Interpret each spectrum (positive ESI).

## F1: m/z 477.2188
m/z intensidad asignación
84.0436 2094 C4H6NO+
86.0598 695 C4H8NO+
86.0948 1085
101.0730 652
102.0536 3416
118.0859 1847 C5H12NO2+
129.0986 932
136.0744 898
140.0708 3518 C7H10NO2+
141.0706 1017 C11H9+
143.0427 771
167.0813 763 C8H11N2O2+
168.0624 916 C3H10N3O5+
169.0626 916
183.1120 2119 C9H15N2O2+
184.1164 746
187.1103 881
194.1174 712 C11H16NO2+
203.1015 10000 C8H15N2O4+
213.0829 1567 C4H13N4O6+
216.1222 958 C10H18NO4+
229.1156 4839 C5H17N4O6+
230.1311 1034 C15H18O2+•
231.0963 2839 C9H15N2O5+
241.0808 1237 C10H13N2O5+
247.1297 873 C10H19N2O5+
249.0815 992 C7H13N4O6+
252.0898 678
ID: Likely formula C19H32N4O10 ([M+H]+, ion C19H33N4O10+). Confidence 0.92. Observed at 1.5 min.

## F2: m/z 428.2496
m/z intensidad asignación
84.0426 540
84.0794 967
86.0595 649 C4H8NO+
86.0954 2175
101.0704 265
102.0536 382
110.0709 741 C5H8N3+
114.0640 623
115.0858 561 C5H11N2O+
116.0688 296
120.0810 415 C8H10N+
127.0845 544
129.0646 264
129.1028 1063 C6H13N2O+
130.0493 1619 C5H8NO3+
136.0741 271
143.0803 292
143.1168 284
147.0751 6123
152.0818 284
157.1331 1333 C8H17N2O+
171.0759 419 C7H11N2O3+
173.1255 263
175.1154 324
209.0976 254
227.1011 1268 C8H13N5O3+•
244.1283 10000 C10H18N3O4+
245.1319 1094
ID: Likely formula C19H33N5O6 ([M+H]+, ion C19H34N5O6+). Class: Polypeptides. Confidence 0.98. Observed at 2.2 min.
Chance of each structure for C19H33N5O6 [M+H]+: CCC(C)C(NC(=O)C(C)N)C(=O)N1CCCC1C(=O)NC(CCC(N)=O)C(=O)O (in silico) 8% | CC(C)CC(NC(=O)C(C)N)C(=O)N1CCCC1C(=O)NC(CCC(N)=O)C(=O)O (in silico) 5% | other 87%

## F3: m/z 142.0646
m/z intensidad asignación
83.9360 352
84.9628 1127
86.0181 533
89.0386 483 C7H5+ (C3H3N lost)
90.0404 413
91.0539 674
95.0473 372
95.9427 332
96.0450 322
97.9692 352
97.9900 282
100.9320 342
101.0391 403 C8H5+ (C2H3N lost)
102.0451 262
103.9547 322
104.0511 664
113.0262 413
114.0427 342
115.0544 10000 C9H7+ (HCN lost)
116.0513 1539
117.0583 3049
118.0699 312
118.9418 724
126.0460 282
127.0541 1328
128.0486 966 C9H6N+ (CH2 lost)
134.0611 513
142.0645 3018 C10H8N+ precursor
ID: Ion formula C10H8N+; adduct and structure open. Confidence 0.95. Observed at 2.1 min.

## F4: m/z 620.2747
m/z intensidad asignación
86.0952 2078
116.0690 1636
120.0799 1394 C8H10N+
183.1480 1473
185.0914 1266 C8H13N2O3+
200.1391 892 C9H18N3O2+
215.1379 5737
217.1325 10000
218.1364 2484
233.0956 2957
242.1479 916
245.1274 6567 C14H17N2O2+
246.1307 1198
261.0894 3799
263.1368 2561
331.9569 1207
358.1433 1440 C15H24N3O5S+
360.1909 3081
393.9704 2356
415.9698 1014
455.9899 2007
475.9937 2015
477.9887 3757
478.9842 1247
537.3060 931
540.0055 9990
541.0081 1544
558.0184 3694
ID: Likely formula C29H41N5O8S ([M+H]+, ion C29H42N5O8S+). Class: Polypeptides. Confidence 0.95. Observed at 2.7 min.
Chance of each structure for C29H41N5O8S [M+H]+: CSCCC(NC(=O)C(N)CCC(=O)O)C(=O)N1CCCC1C(=O)NC(Cc1ccccc1)C(=O)N1CCCC1C(=O)O (in silico) 12% | CSCCC(N)C(=O)NC(CCC(=O)O)C(=O)N1CCCC1C(=O)NC(Cc1ccccc1)C(=O)N1CCCC1C(=O)O (in silico) 3% | other 85%

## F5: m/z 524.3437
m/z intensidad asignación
84.0800 249
86.0952 1146
101.0724 240
110.0697 303
115.0875 261
116.0711 1460 C5H10NO2+
120.0802 551 C8H10N+
129.1005 450
136.0749 636 C8H10NO+
169.1332 10000 C9H17N2O+
170.1351 1080
171.0766 275
183.1485 578 C10H19N2O+
185.1637 1875
186.1642 347
197.1275 5894 C10H17N2O2+
198.1295 985
201.1214 226
211.1425 680
213.1585 2214
214.1586 321
215.1376 573
229.1534 696
279.1336 231
310.2104 1332
311.2138 468
312.1884 1404 C10H26N5O6+
313.1930 324
ID: Likely formula C26H45N5O6 ([M+H]+, ion C26H46N5O6+). Class: Polypeptides. Confidence 0.98. Observed at 2.6 min.
Chance of each structure for C26H45N5O6 [M+H]+: CC(C)CC(NC(=O)C(N)C(C)C)C(=O)N1CCCC1C(=O)NC(C(=O)N1CCCC1C(=O)O)C(C)C 45% | CCC(C)C(NC(=O)C(N)C(C)C)C(=O)N1CCCC1C(=O)NC(C(=O)N1CCCC1C(=O)O)C(C)C (in silico) 5% | other 50%

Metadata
Sample origin: Cutibacterium acnes
Mass spectrometer: maXis
Extract: methanol
Medium: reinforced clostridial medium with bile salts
Time: 72 h anaerobic incubation
Method: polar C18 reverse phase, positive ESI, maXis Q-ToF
Strain: Propionibacterium acnes SK182
Material: bacterial culture
Project: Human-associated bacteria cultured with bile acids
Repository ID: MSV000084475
